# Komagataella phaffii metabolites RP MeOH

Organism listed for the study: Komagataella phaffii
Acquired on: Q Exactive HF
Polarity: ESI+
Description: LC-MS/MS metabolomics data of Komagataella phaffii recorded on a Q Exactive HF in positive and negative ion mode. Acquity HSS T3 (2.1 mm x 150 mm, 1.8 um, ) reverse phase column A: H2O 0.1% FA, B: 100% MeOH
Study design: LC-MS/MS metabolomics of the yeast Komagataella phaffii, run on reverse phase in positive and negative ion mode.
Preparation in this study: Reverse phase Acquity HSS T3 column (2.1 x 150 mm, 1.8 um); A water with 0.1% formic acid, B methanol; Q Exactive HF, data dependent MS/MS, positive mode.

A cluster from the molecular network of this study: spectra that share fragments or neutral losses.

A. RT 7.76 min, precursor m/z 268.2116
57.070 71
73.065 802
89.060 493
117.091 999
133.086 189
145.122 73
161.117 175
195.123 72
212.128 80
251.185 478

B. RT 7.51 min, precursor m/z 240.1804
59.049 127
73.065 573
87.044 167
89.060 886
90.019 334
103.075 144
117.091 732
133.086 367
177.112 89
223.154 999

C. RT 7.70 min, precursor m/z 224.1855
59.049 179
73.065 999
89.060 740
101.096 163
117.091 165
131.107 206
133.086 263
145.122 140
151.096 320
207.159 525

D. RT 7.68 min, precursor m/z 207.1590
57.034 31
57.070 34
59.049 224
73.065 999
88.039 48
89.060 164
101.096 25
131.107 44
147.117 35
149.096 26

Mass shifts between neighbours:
A = C +C2H4O (44.026)
C = D +H3N (17.026)
A = B +C2H4 (28.031)

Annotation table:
C: C10H22O4, seen as [M+NH4]+; assigned to Triethylene glycol monobutyl ether, CCCCOCCOCCOCCO. Likely class: Organooxygen compounds. (p = 0.94)
A: C12H30NO5+; most likely C12H26O5 as [M+NH4]+. No structure assigned. Likely class: Organooxygen compounds.
D: C10H23O4+; most likely C10H22O4 as [M+H]+. No structure assigned. Likely class: Organooxygen compounds. Co-elutes with C, which gives this ion as a fragment: possibly formed in the source.
B: Ion formula C10H26NO5+; adduct and structure open. Likely class: Organooxygen compounds. (p = 1.00)
